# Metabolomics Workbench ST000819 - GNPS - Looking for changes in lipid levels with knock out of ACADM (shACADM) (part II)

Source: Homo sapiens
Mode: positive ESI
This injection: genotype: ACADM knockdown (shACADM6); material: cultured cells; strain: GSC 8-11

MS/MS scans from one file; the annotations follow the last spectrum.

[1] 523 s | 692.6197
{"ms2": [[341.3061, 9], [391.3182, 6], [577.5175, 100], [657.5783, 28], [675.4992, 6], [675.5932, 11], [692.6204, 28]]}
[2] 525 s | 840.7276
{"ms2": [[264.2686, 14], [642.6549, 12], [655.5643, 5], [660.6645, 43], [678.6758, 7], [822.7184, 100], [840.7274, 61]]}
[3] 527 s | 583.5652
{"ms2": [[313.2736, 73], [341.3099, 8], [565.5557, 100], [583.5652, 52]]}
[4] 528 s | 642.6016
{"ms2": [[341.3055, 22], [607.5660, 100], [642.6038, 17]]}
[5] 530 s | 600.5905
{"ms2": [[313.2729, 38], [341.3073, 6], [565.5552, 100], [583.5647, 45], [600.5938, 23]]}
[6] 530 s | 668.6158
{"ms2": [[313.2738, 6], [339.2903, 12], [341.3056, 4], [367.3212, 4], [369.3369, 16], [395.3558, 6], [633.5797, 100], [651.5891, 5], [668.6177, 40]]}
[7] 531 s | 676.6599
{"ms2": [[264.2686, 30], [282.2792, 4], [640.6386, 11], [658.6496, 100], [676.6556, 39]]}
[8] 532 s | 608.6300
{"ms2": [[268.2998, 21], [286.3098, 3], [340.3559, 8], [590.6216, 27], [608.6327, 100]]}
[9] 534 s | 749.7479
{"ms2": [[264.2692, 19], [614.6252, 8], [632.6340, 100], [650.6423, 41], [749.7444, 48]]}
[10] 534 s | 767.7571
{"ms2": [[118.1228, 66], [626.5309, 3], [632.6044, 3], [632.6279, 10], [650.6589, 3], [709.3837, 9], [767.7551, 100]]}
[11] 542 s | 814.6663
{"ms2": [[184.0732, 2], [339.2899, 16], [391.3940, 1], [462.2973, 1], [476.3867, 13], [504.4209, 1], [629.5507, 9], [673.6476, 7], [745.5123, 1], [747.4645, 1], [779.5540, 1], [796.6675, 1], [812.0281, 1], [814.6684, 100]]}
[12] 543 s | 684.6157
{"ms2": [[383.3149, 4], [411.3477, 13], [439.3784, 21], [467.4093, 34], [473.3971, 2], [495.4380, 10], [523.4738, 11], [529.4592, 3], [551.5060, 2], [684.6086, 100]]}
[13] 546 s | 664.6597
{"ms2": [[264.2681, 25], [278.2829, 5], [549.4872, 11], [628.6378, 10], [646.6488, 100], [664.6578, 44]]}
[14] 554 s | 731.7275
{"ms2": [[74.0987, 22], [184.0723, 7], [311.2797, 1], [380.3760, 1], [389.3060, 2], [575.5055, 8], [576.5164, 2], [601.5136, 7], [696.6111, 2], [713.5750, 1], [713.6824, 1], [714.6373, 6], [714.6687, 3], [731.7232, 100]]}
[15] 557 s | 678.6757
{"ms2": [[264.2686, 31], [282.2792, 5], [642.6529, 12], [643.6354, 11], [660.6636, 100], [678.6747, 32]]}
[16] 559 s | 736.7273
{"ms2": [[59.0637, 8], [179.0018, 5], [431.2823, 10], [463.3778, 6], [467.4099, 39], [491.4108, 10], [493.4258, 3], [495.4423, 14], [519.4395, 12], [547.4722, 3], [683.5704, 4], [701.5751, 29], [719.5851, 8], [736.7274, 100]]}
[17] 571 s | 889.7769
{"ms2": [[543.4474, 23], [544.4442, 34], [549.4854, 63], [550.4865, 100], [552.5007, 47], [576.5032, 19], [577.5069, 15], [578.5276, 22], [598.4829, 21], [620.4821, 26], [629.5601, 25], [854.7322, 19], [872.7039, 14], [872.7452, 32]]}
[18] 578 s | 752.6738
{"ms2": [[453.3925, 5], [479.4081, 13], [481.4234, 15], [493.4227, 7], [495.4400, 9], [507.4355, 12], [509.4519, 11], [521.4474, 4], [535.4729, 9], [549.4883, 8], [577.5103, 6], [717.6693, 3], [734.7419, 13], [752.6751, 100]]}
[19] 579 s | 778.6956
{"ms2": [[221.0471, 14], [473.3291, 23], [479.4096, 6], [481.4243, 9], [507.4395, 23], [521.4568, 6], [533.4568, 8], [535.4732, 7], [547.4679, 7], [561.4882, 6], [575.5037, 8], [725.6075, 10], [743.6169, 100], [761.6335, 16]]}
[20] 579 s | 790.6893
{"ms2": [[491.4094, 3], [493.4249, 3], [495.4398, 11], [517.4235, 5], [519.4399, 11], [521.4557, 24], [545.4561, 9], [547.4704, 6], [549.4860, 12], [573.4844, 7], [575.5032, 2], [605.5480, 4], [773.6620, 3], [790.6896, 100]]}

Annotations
1 (692.6197): C43H82NO5+; most likely C43H78O5 as [M+NH4]+. No structure assigned. Class: Glycerolipids.
Peaks: 341.3061: C21H41O3+; 577.5175: C37H69O4+; 657.5783: C43H77O4+ loss of H2O + NH3; 675.5932: C43H79O5+ loss of NH3; 692.6204: C43H82NO5+ (precursor)
2 (840.7276): C50H98NO8+; most likely C50H97NO8 as [M+H]+. No structure assigned. Class: Sphingolipids.
Peaks: 264.2686: C18H34N+; 642.6549: C44H84NO+; 660.6645: C44H86NO2+; 678.6758: C44H88NO3+; 822.7184: C50H96NO7+ loss of H2O; 840.7274: C50H98NO8+ (precursor)
3 (583.5652): Composition C37H75O4+; not identified further. Class: Glycerolipids. (p = 1.00) May be an in-source fragment of 5.
Peaks: 313.2736: C19H37O3+; 565.5557: C37H73O3+ loss of H2O; 583.5652: C37H75O4+ (precursor)
4 (642.6016): Level 3: DG 18:0_18:0 | C39H76O5 | [M+NH4]+. The spectrum gives chain length, not branching or attachment site.
Peaks: 341.3055: C21H41O3+; 607.5660: C39H75O4+ loss of H2O + NH3; 642.6038: C39H80NO5+ (precursor)
5 (600.5905): C37H78NO4+; most likely C37H74O4 as [M+NH4]+. No structure assigned. Class: Glycerolipids. (p = 0.99).
Peaks: 313.2729: C19H37O3+; 565.5552: C37H73O3+ loss of H2O + NH3; 583.5647: C37H75O4+ loss of NH3; 600.5938: C37H78NO4+ (precursor)
6 (668.6158): C41H82NO5+; most likely C41H78O5 as [M+NH4]+. No structure assigned. Class: Glycerolipids.
Peaks: 313.2738: C19H37O3+; 339.2903: C21H39O3+; 341.3056: C21H41O3+; 367.3212: C23H43O3+; 369.3369: C23H45O3+; 633.5797: C41H77O4+ loss of H2O + NH3; 651.5891: C41H79O5+ loss of NH3; 668.6177: C41H82NO5+ (precursor)
7 (676.6599): Cer 18:1;O2/26:1, C44H85NO3, [M+H]+; ceramide by its class-specific fragments. Double-bond positions are not determined.
Peaks: 264.2686: C18H34N+; 282.2792: C18H36NO+; 640.6386: C44H82NO+ loss of 2 H2O; 658.6496: C44H84NO2+ loss of H2O; 676.6556: C44H86NO3+ (precursor)
8 (608.6300): C40H82NO2+; most likely C40H81NO2 as [M+H]+. No structure assigned. Class: Fatty Acyls. (p = 1.00).
Peaks: 268.2998: C18H38N+; 286.3098: C18H40NO+; 340.3559: C22H46NO+; 590.6216: C40H80NO+ loss of H2O; 608.6327: C40H82NO2+ (precursor)
Chance of each structure for C40H81NO2 [M+H]+: 0.30 N-[(2S,3R)-3-hydroxyoctadecan-2-yl]docosanamide, CCCCCCCCCCCCCCCCCCCCCC(=O)NC(C)C(O)CCCCCCCCCCCCCCC; 0.05 CCCCCCCCCCCCCCCCCCCCCC(=O)NC(CO)CCCCCCCCCCCCCCCC (in silico); 0.65 other
9 (749.7479): [M+NH4]+ of Cer 48:2;O2, C48H93NO3.
Peaks: 264.2692: C18H34N+; 632.6340: C42H82NO2+; 650.6423: C42H84NO3+ loss of C6H13N; 749.7444: C48H97N2O3+ (precursor)
10 (767.7571): Not annotated.
11 (814.6663): Composition C47H93NO7P+; not identified further. Class: Glycerophospholipids. (p = 0.98).
Peaks: 184.0732: C5H15NO4P+; 339.2899: C21H39O3+; 391.3940: C27H51O+; 462.2973: C23H45NO6P+; 476.3867: C26H55NO4P+; 673.6476: C45H85O3+; 814.6684: C47H93NO7P+ (precursor)
12 (684.6157): [M+NH4]+ of TG 38:0, C41H78O6 (rule-based lipid annotation). Only the total of carbons and double bonds is known.
Peaks: 383.3149: C23H43O4+; 411.3477: C25H47O4+; 439.3784: C27H51O4+; 467.4093: C29H55O4+; 495.4380: C31H59O4+; 523.4738: C33H63O4+; 684.6086: C41H82NO6+ (precursor)
13 (664.6597): Composition C43H86NO3+; not identified further. Class: Sphingolipids.
Peaks: 264.2681: C18H34N+; 278.2829: C19H36N+; 628.6378: C43H82NO+ loss of 2 H2O; 646.6488: C43H84NO2+ loss of H2O; 664.6578: C43H86NO3+ (precursor)
14 (731.7275): Unknown.
15 (678.6757): Lipid: Cer 18:1;O2/26:0 (C44H87NO3, [M+H]+). Double-bond positions are not determined.
Peaks: 264.2686: C18H34N+; 282.2792: C18H36NO+; 642.6529: C44H84NO+ loss of 2 H2O; 643.6354: C44H83O2+ loss of H2O + NH3; 660.6636: C44H86NO2+ loss of H2O; 678.6747: C44H88NO3+ (precursor)
16 (736.7273): Not annotated.
17 (889.7769): Not annotated.
18 (752.6738): triacylglycerol; TG 43:1; C46H86O6; [M+NH4]+.
Peaks: 453.3925: C28H53O4+; 479.4081: C30H55O4+; 481.4234: C30H57O4+; 493.4227: C31H57O4+; 495.4400: C31H59O4+; 535.4729: C34H63O4+; 549.4883: C35H65O4+; 752.6751: C46H90NO6+ (precursor)
19 (778.6956): [M+NH4]+ of TG 45:2, C48H88O6 (rule-based lipid annotation). Only the total of carbons and double bonds is known.
Peaks: 479.4096: C30H55O4+; 481.4243: C30H57O4+; 507.4395: C32H59O4+; 521.4568: C33H61O4+; 533.4568: C34H61O4+; 535.4732: C34H63O4+; 561.4882: C36H65O4+; 575.5037: C37H67O4+
20 (790.6893): triacylglycerol; TG 46:3; C49H88O6; [M+NH4]+. Only the total of carbons and double bonds is known.
Peaks: 491.4094: C31H55O4+; 493.4249: C31H57O4+; 495.4398: C31H59O4+; 517.4235: C33H57O4+; 519.4399: C33H59O4+; 521.4557: C33H61O4+; 545.4561: C35H61O4+; 547.4704: C35H63O4+; 549.4860: C35H65O4+; 575.5032: C37H67O4+; 605.5480: C39H73O4+; 773.6620: C49H89O6+ loss of NH3; 790.6896: C49H92NO6+ (precursor)
